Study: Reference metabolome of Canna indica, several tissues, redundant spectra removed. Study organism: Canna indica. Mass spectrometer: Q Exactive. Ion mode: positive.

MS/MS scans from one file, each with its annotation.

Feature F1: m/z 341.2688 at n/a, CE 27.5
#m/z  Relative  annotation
123.1171  100  C9H15+
81.0706  89  C6H9+
95.0861  63  C7H11+
69.0708  45  C5H9+
305.2473  42
107.0860  35  C8H11+
97.1017  35  C7H13+
149.1328  34  C11H17+ (loss of C9H20O4)
109.1017  32  C8H13+
93.0705  29  C7H9+
121.1015  27  C9H13+
67.0551  24  C5H7+
55.0551  24  C4H7+
139.1120  22  C9H15O+
157.1228  19
79.0551  18  C6H7+
137.1326  15  C10H17+
105.0706  14  C8H9+
323.2582  13  C20H35O3+ (loss of H2O)
111.0808  13  C7H11O+
293.2472  13
119.0860  12  C9H11+
-> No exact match. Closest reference: FA 18:1;O2 ([M+H-H2O]+ 297.2424), shifted by +44.0262 (+C2H4O). Ion formula C20H37O4+. Treat the relationship as a lead only.

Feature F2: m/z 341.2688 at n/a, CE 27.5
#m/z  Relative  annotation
227.1280  100  C12H19O4+ (loss of C8H18)
93.0704  57  C7H9+
207.1745  56  C14H23O+ (loss of C6H14O3)
81.0706  50  C6H9+
95.0862  48  C7H11+
107.0859  43  C8H11+
55.0551  41  C4H7+
287.1643  38
79.0550  37  C6H7+
97.1017  37  C7H13+
67.0550  35  C5H7+
105.0703  31  C8H9+
305.1757  30
109.1016  29  C8H13+
111.0805  29  C7H11O+
125.0966  28  C8H13O+
91.0548  27  C7H7+
121.1014  27  C9H13+
305.2480  27  C20H33O2+ (loss of 2 H2O)
189.1122  26  C9H17O4+ (loss of C11H20)
119.0859  26  C9H11+
69.0707  26  C5H9+
-> C20H37O4+; most likely C20H36O4 as [M+H]+. No structure assigned. (p = 0.73)

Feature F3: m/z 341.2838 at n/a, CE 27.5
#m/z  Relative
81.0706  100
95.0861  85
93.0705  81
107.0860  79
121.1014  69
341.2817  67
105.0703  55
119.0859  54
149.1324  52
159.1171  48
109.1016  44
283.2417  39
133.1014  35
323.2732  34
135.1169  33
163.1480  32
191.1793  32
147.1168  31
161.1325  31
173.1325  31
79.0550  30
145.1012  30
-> No annotation.

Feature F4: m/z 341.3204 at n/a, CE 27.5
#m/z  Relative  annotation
341.3200  100  C25H41+ (precursor)
95.0862  96  C7H11+
81.0706  90  C6H9+
109.1016  67  C8H13+
107.0860  47  C8H11+
93.0705  43  C7H9+
123.1170  39  C9H15+
121.1014  36  C9H13+
69.0707  36  C5H9+
67.0551  34  C5H7+
119.0860  29  C9H11+
149.1326  28  C11H17+ (loss of C14H24)
57.0708  27  C4H9+
135.1170  23  C10H15+
105.0704  20  C8H9+
163.1489  20  C12H19+ (loss of C13H22)
217.1953  20  C16H25+ (loss of C9H16)
161.1331  20  C12H17+ (loss of C13H24)
133.1016  19  C10H13+
55.0551  19  C4H7+
147.1169  19  C11H15+ (loss of C14H26)
137.1327  18  C10H17+
-> The ion is C25H41+. (p = 1.00)

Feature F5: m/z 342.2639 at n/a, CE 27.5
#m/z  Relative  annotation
203.1279  100  C10H19O4+ (loss of C9H17N)
107.0860  88  C8H11+
125.0963  75  C8H13O+
97.1018  75  C7H13+
275.2008  50  C18H27O2+ (loss of CH9NO2)
55.0551  50  C4H7+
79.0549  32  C6H7+
83.0862  31  C6H11+
81.0707  29  C6H9+
307.2262  24
69.0707  19  C5H9+
67.0551  19  C5H7+
289.2162  18
105.0705  17  C8H9+
147.1167  16  C11H15+ (loss of C8H21NO4)
135.0806  16  C9H11O+
93.0705  15  C7H9+
153.0908  15  C9H13O2+ (loss of C10H23NO2)
91.0548  13  C7H7+
257.1895  12
95.0861  11  C7H11+
133.1011  9  C10H13+
-> C19H36NO4+; most likely C19H32O4 as [M+NH4]+. No structure assigned. (p = 0.96)

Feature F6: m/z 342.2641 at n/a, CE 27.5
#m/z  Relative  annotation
133.1014  100  C10H13+
67.0551  90  C5H7+
151.1120  89  C10H15O+ (loss of C9H21NO3)
81.0706  88  C6H9+
275.2008  72  C18H27O2+ (loss of CH9NO2)
109.1016  64  C8H13+
91.0549  55  C7H7+
105.0704  53  C8H9+
95.0863  45  C7H11+
79.0551  43  C6H7+
93.0705  42  C7H9+
55.0552  42  C4H7+
107.0860  42  C8H11+
307.2270  41  C19H31O3+ (loss of H2O + NH3)
293.2101  34
183.1382  31  C11H19O2+ (loss of C8H17NO2)
123.1173  25  C9H15+
69.0707  24  C5H9+
83.0500  23  C5H7O+
83.0864  23  C6H11+
119.0859  21  C9H11+
131.0857  20  C10H11+
-> C19H36NO4+; most likely C19H32O4 as [M+NH4]+. No structure assigned. (p = 0.99)

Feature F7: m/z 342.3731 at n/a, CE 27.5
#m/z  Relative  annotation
342.3732  100  C22H48NO+ (precursor)
57.0708  7  C4H9+
174.1855  5  C10H24NO+ (loss of C12H24)
230.2478  4  C14H32NO+ (loss of C8H16)
71.0864  3  C5H11+
62.0610  3  C2H8NO+
156.1748  1  C10H22N+ (loss of C12H26O)
72.0816  1  C4H10N+
212.2377  1  C14H30N+ (loss of C8H18O)
58.0659  1  C3H8N+
324.3622  1
85.1019  1  C6H13+
-> C22H48NO+; most likely C22H47NO as [M+H]+. No structure assigned. Class: Organonitrogen compounds. (p = 0.98).
Chance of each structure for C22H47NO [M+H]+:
  0.11 CCCCCCCCCCCCN(CCO)CCCCCCCC (in silico)
  0.89 something else

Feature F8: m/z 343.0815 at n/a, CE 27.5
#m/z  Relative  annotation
279.0655  100  C17H11O4+ (loss of CH2O2 + H2O)
161.0600  78  C10H9O2+ (loss of C8H6O5)
145.0650  76  C10H9O+ (loss of C8H6O6)
115.0547  45  C9H7+
207.0807  41  C15H11O+ (loss of C3H4O6)
205.0653  40  C15H9O+ (loss of C3H6O6)
233.0600  33  C16H9O2+ (loss of C2H6O5)
251.0708  31  C16H11O3+ (loss of C2H4O4)
297.0760  30  C17H13O5+ (loss of CH2O2)
235.0759  28  C16H11O2+ (loss of C2H4O5)
159.0443  27  C10H7O2+ (loss of C8H8O5)
117.0702  26  C9H9+
187.0384  25
205.0492  21
123.0446  19  C7H7O2+
155.0605  17
143.0492  17  C10H7O+
325.0704  16
253.0860  15  C16H13O3+ (loss of C2H2O4)
91.0549  14  C7H7+
281.0813  14  C17H13O4+ (loss of CH2O3)
107.0496  12  C7H7O+
-> The ion is C18H15O7+. (p = 1.00)

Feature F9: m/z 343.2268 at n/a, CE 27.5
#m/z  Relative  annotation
343.2270  100  C22H31O3+ (precursor)
145.1013  64  C11H13+ (loss of C11H18O3)
105.0703  59  C8H9+
95.0860  58  C7H11+
93.0705  50  C7H9+
163.1118  45  C11H15O+ (loss of C11H16O2)
95.0497  43  C6H7O+
151.0754  38  C9H11O2+ (loss of C13H20O)
107.0859  36  C8H11+
91.0548  24  C7H7+
81.0706  23  C6H9+
117.0702  22  C9H9+
221.1536  21  C14H21O2+ (loss of C8H10O)
123.0808  20  C8H11O+
135.0804  19  C9H11O+
67.0551  18  C5H7+
119.0858  17  C9H11+
79.0549  17  C6H7+
55.0551  15  C4H7+
97.0652  14  C6H9O+
71.0500  14  C4H7O+
133.1013  13  C10H13+
-> The ion is C22H31O3+. (p = 1.00)

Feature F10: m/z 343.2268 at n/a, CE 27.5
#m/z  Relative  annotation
343.2266  100  C22H31O3+ (precursor)
105.0703  94  C8H9+
93.0704  87  C7H9+
95.0861  86  C7H11+
95.0497  81  C6H7O+
145.1013  80  C11H13+ (loss of C11H18O3)
107.0862  67  C8H11+
81.0706  61  C6H9+
97.0654  55  C6H9O+
163.1119  54  C11H15O+ (loss of C11H16O2)
91.0547  47  C7H7+
79.0549  44  C6H7+
151.0757  44  C9H11O2+ (loss of C13H20O)
119.0857  43  C9H11+
67.0551  41  C5H7+
121.1013  38  C9H13+
55.0551  35  C4H7+
117.0706  33  C9H9+
109.1015  33  C8H13+
159.1170  32  C12H15+ (loss of C10H16O3)
135.0807  29  C9H11O+
133.1016  29  C10H13+
-> The ion is C22H31O3+. (p = 1.00)

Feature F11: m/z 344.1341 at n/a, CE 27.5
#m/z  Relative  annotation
147.0441  100  C9H7O2+ (loss of C6H15NO6)
165.0548  57  C9H9O3+ (loss of C6H13NO5)
85.0291  17  C4H5O2+
119.0495  15  C8H7O+
116.0710  14
70.0660  6
89.0604  5  C4H9O2+
86.0971  5
249.0759  5  C13H13O5+ (loss of C2H9NO3)
91.0548  4  C7H7+
69.0343  4  C4H5O+
201.1236  4
97.0290  4
127.0389  4
145.0496  4
203.0705  4
133.0862  3
123.0442  3
61.0293  2
180.0865  2
344.1351  2  C15H22NO8+ (precursor)
-> The ion is C15H22NO8+. Class: Organooxygen compounds. (p = 1.00)

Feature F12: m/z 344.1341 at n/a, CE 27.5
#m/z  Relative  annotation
147.0442  100  C9H7O2+ (loss of C6H15NO6)
165.0548  60  C9H9O3+ (loss of C6H13NO5)
85.0291  17  C4H5O2+
119.0495  16  C8H7O+
116.0709  12
70.0660  6
86.0971  5
91.0548  4  C7H7+
97.0290  4  C5H5O2+
89.0603  4  C4H9O2+
249.0758  4
69.0344  4
127.0390  4
145.0496  3
201.1236  3
203.0706  3
69.9391  2
133.0861  2
180.0872  2
-> The ion is C15H22NO8+. (p = 1.00)

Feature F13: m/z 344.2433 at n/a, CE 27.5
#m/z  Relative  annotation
97.0653  100  C6H9O+
291.1958  85  C18H27O3+ (loss of 2 H2O + NH3)
79.0550  76  C6H7+
81.0706  70  C6H9+
67.0551  69  C5H7+
93.0706  60  C7H9+
69.0707  56  C5H9+
55.0551  51  C4H7+
91.0548  47  C7H7+
95.0499  42  C6H7O+
95.0861  42  C7H11+
97.1018  40  C7H13+
107.0860  36  C8H11+
105.0704  35  C8H9+
189.1123  34  C9H17O4+ (loss of C9H17NO)
125.0967  33  C8H13O+
81.0342  33  C5H5O+
123.0806  29  C8H11O+
83.0863  26  C6H11+
57.0343  25  C3H5O+
83.0497  25  C5H7O+
71.0498  25  C4H7O+
-> C18H34NO5+; most likely C18H30O5 as [M+NH4]+. No structure assigned. (p = 0.96)

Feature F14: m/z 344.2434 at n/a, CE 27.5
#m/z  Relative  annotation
97.0654  100  C6H9O+
69.0707  80  C5H9+
67.0551  60  C5H7+
81.0707  58  C6H9+
79.0551  54  C6H7+
115.0758  48  C6H11O2+
93.0705  43  C7H9+
95.0498  39  C6H7O+
91.0549  39  C7H7+
71.0501  36  C4H7O+
81.0342  31  C5H5O+
95.0862  27  C7H11+
105.0705  27  C8H9+
107.0859  24  C8H11+
109.0651  23  C7H9O+
119.0860  23  C9H11+
131.0859  22  C10H11+
159.1172  20  C12H15+ (loss of C6H19NO5)
117.0703  19  C9H9+
273.1854  18  C18H25O2+ (loss of H9NO3)
55.0552  18  C4H7+
57.0343  17  C3H5O+
-> C18H34NO5+; most likely C18H30O5 as [M+NH4]+. No structure assigned. (p = 0.98)

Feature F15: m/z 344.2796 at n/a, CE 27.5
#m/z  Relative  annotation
81.0706  100  C6H9+
67.0551  87  C5H7+
277.2165  81  C18H29O2+ (loss of CH9NO2)
93.0704  73  C7H9+
79.0550  68  C6H7+
95.0860  62  C7H11+
55.0551  51  C4H7+
139.1119  50  C9H15O+
71.0863  45  C5H11+
69.0708  44  C5H9+
107.0861  40  C8H11+
99.0810  39  C6H11O+
88.0764  38
91.0549  35  C7H7+
121.1015  32  C9H13+
105.0705  30  C8H9+
133.1013  28  C10H13+
119.0859  28  C9H11+
149.1326  27  C11H17+ (loss of C8H21NO4)
95.0495  27  C6H7O+
83.0499  27  C5H7O+
83.0863  26  C6H11+
-> The ion is C19H38NO4+. Class: Fatty Acyls. (p = 1.00)

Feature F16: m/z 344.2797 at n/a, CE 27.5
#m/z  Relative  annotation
81.0706  100  C6H9+
67.0551  96  C5H7+
93.0705  75  C7H9+
277.2168  60  C18H29O2+ (loss of CH9NO2)
79.0550  51  C6H7+
195.1383  50
149.1326  45  C11H17+ (loss of C8H21NO4)
55.0552  40  C4H7+
95.0861  39  C7H11+
109.1016  36  C8H13+
91.0549  35  C7H7+
107.0857  33  C8H11+
69.0708  30  C5H9+
105.0704  29  C8H9+
139.1123  29  C9H15O+
121.1015  27  C9H13+
135.1170  26  C10H15+
99.0811  24  C6H11O+
71.0863  23  C5H11+
83.0863  22  C6H11+
119.0860  21  C9H11+
159.1171  20  C12H15+ (loss of C7H23NO4)
-> C19H38NO4+; most likely C19H34O4 as [M+NH4]+. No structure assigned. Class: Fatty Acyls. (p = 0.96)

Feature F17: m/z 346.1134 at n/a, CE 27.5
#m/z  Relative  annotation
184.0607  100  C8H10NO4+ (loss of C6H10O5)
166.0501  89  C8H8NO3+ (loss of C6H12O6)
148.0394  43  C8H6NO2+ (loss of C6H14O7)
85.0291  9  C4H5O2+
69.0343  5  C4H5O+
127.0392  4  C6H7O3+
346.1135  3  C14H20NO9+ (precursor)
72.0815  3
97.0289  2
138.0551  2
-> C14H20NO9+; most likely C14H19NO9 as [M+H]+. No structure assigned. (p = 0.98)

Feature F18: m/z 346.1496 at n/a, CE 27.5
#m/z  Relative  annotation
86.0971  100
85.0291  58  C4H5O2+
107.0496  35  C7H7O+
199.1806  29
145.0496  22  C6H9O4+
97.0289  16  C5H5O2+
227.1756  15
149.0600  14  C9H9O2+ (loss of C6H15NO6)
127.0391  13  C6H7O3+
69.0343  12  C4H5O+
180.0866  11  C6H14NO5+ (loss of C9H10O3)
84.0815  9
167.0708  8  C9H11O3+ (loss of C6H13NO5)
215.0705  7  C13H11O3+ (loss of C2H13NO5)
69.0707  7  C5H9+
109.0291  6  C6H5O2+
61.0293  6  C2H5O2+
70.0658  6
166.0864  5  C9H12NO2+ (loss of C6H12O6)
184.0965  5  C9H14NO3+ (loss of C6H10O5)
84.0450  5
328.2220  5
-> The ion is C15H24NO8+. (p = 1.00)

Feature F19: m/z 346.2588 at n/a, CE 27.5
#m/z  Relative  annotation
275.2008  100  C18H27O2+ (loss of H9NO3)
173.1177  79  C9H17O3+ (loss of C9H19NO2)
67.0551  79  C5H7+
195.1384  78
81.0706  77  C6H9+
109.1016  71  C8H13+
155.1069  53  C9H15O2+ (loss of C9H21NO3)
79.0550  47  C6H7+
107.0859  46  C8H11+
93.0704  45  C7H9+
95.0862  35  C7H11+
91.0548  32  C7H7+
55.0552  31  C4H7+
213.1486  30  C12H21O3+ (loss of C6H15NO2)
69.0707  26  C5H9+
119.0862  25  C9H11+
83.0862  24  C6H11+
133.1013  23  C10H13+
105.0703  22  C8H9+
97.1017  22  C7H13+
189.1123  22  C9H17O4+ (loss of C9H19NO)
149.1325  21  C11H17+ (loss of C7H19NO5)
-> C18H36NO5+; most likely C18H32O5 as [M+NH4]+. No structure assigned. Class: Fatty Acyls. (p = 0.98)

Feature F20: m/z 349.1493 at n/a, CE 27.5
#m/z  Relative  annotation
127.0392  100  C6H7O3+
85.0291  59  C4H5O2+
103.0394  58  C4H7O3+
99.0445  31  C5H7O2+
81.0342  27  C5H5O+
109.0288  26  C6H5O2+
69.0343  17  C4H5O+
145.0495  13  C6H9O4+
187.0602  7  C8H11O5+ (loss of C7H14O4)
53.0395  7  C4H5+
71.0499  5  C4H7O+
253.0706  5  C12H13O6+ (loss of C3H12O3)
97.0291  5  C5H5O2+
84.0450  4
57.0343  2
271.0821  2
-> The ion is C15H25O9+. (p = 1.00).
Chance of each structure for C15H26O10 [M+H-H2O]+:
  0.30 CC(C)OC1OC(COC(=O)CC(C)(O)CC(=O)O)C(O)C(O)C1O
  0.07 CC(C)OC1OC(CO)C(OC(=O)CC(C)(O)CC(=O)O)C(O)C1O
  0.63 something else

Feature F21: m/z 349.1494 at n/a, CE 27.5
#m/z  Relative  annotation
127.0392  100  C6H7O3+
103.0394  59  C4H7O3+
85.0291  59  C4H5O2+
81.0342  30  C5H5O+
99.0445  28  C5H7O2+
109.0288  25  C6H5O2+
69.0343  18  C4H5O+
145.0497  12  C6H9O4+
187.0604  8  C8H11O5+ (loss of C7H14O4)
53.0395  7  C4H5+
71.0500  6  C4H7O+
97.0291  5  C5H5O2+
84.0448  4
86.0969  3
57.0344  3
253.0712  3
70.0659  3
163.0394  3
61.0292  3
271.0813  2
111.0444  2
-> The ion is C15H25O9+. (p = 1.00).
Chance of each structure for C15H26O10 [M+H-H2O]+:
  0.30 CC(C)OC1OC(COC(=O)CC(C)(O)CC(=O)O)C(O)C(O)C1O
  0.07 CC(C)OC1OC(CO)C(OC(=O)CC(C)(O)CC(=O)O)C(O)C1O
  0.63 something else

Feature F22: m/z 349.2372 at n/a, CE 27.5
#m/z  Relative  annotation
81.0706  100  C6H9+
105.0703  88  C8H9+
275.2007  83  C18H27O2+ (loss of C3H6O2)
91.0548  76  C7H7+
67.0551  71  C5H7+
349.2371  66  C21H33O4+ (precursor)
69.0707  59  C5H9+
93.0705  56  C7H9+
95.0861  55  C7H11+
79.0549  54  C6H7+
133.1013  53  C10H13+
119.0858  46  C9H11+
81.0342  36  C5H5O+
107.0496  33  C7H7O+
131.0858  30  C10H11+
179.1431  30  C12H19O+ (loss of C9H14O3)
107.0860  26  C8H11+
117.0702  23  C9H9+
55.0551  23  C4H7+
147.1169  23  C11H15+
97.0654  22  C6H9O+
145.1012  21  C11H13+
-> The ion is C21H33O4+. (p = 1.00).
Chance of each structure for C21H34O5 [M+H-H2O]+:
  0.38 CCC=CCC1C(=O)C=CC1CCCCCCCC(=O)OCC(O)CO
  0.62 something else

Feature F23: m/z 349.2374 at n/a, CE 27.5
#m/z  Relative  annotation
81.0706  100  C6H9+
105.0704  100  C8H9+
275.2008  89  C18H27O2+ (loss of C3H6O2)
67.0551  82  C5H7+
91.0549  73  C7H7+
69.0708  73  C5H9+
93.0705  71  C7H9+
349.2371  71  C21H33O4+ (precursor)
95.0861  70  C7H11+
119.0859  60  C9H11+
133.1014  59  C10H13+
79.0550  58  C6H7+
107.0497  44  C7H7O+
131.0857  37  C10H11+
81.0342  34  C5H5O+
179.1434  33  C12H19O+ (loss of C9H14O3)
107.0860  33  C8H11+
145.1014  32  C11H13+
55.0551  29  C4H7+
159.1169  29  C12H15+ (loss of C9H18O4)
95.0134  25  C5H3O2+
147.1169  25  C11H15+
-> The ion is C21H33O4+. (p = 1.00).
Chance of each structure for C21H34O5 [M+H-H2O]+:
  0.38 CCC=CCC1C(=O)C=CC1CCCCCCCC(=O)OCC(O)CO
  0.62 something else

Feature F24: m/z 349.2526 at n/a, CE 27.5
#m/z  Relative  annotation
179.1432  100  C12H19O+ (loss of C13H14)
119.0859  84  C9H11+
121.1015  77  C9H13+
105.0704  75  C8H9+
123.0807  70  C8H11O+
93.0705  65  C7H9+
107.0860  50  C8H11+
81.0706  49  C6H9+
91.0548  48  C7H7+
145.1012  46  C11H13+
95.0860  43  C7H11+
109.1016  41  C8H13+
133.1015  40  C10H13+
131.0857  37  C10H11+
79.0549  37  C6H7+
157.1015  34  C12H13+ (loss of C13H20O)
67.0551  34  C5H7+
109.0651  34  C7H9O+
159.1171  29  C12H15+ (loss of C13H18O)
69.0707  27  C5H9+
143.0858  25  C11H11+
147.1169  23  C11H15+
-> The ion is C25H33O+. (p = 0.91).
Chance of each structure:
  0.09 CC(C=O)=CC=CC=C(C)C=CC=C(C)C=CC1C(C)=CC(O)CC1(C)C as [M+H-H2O]+
  0.04 CC(C=O)=CC=CC=C(C)C=CC=C(C)C=CC1C(C)=CC=CC1(C)C as [M+H]+ (in silico)
  0.03 CC(C)=CC=CC(C)=CC=CC(C)=CC=CC=C(C)C=CC=C(C)C=O as [M+H]+ (in silico)
  0.84 something else

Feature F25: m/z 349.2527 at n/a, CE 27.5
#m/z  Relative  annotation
179.1432  100  C12H19O+ (loss of C13H14)
123.0807  61  C8H11O+
119.0859  57  C9H11+
121.1015  56  C9H13+
105.0704  56  C8H9+
93.0705  46  C7H9+
95.0861  43  C7H11+
81.0706  41  C6H9+
107.0860  38  C8H11+
145.1013  35  C11H13+
91.0549  32  C7H7+
131.0856  31  C10H11+
109.0653  31  C7H9O+
109.1017  29  C8H13+
133.1015  29  C10H13+
157.1014  28  C12H13+ (loss of C13H20O)
67.0551  27  C5H7+
79.0549  26  C6H7+
69.0707  21  C5H9+
187.1480  19  C14H19+ (loss of C11H14O)
143.0858  18  C11H11+
159.1173  18  C12H15+ (loss of C13H18O)
-> The ion is C25H33O+. (p = 0.91).
Chance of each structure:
  0.09 CC(C=O)=CC=CC=C(C)C=CC=C(C)C=CC1C(C)=CC(O)CC1(C)C as [M+H-H2O]+
  0.04 CC(C=O)=CC=CC=C(C)C=CC=C(C)C=CC1C(C)=CC=CC1(C)C as [M+H]+ (in silico)
  0.03 CC(C)=CC=CC(C)=CC=CC(C)=CC=CC=C(C)C=CC=C(C)C=O as [M+H]+ (in silico)
  0.84 something else
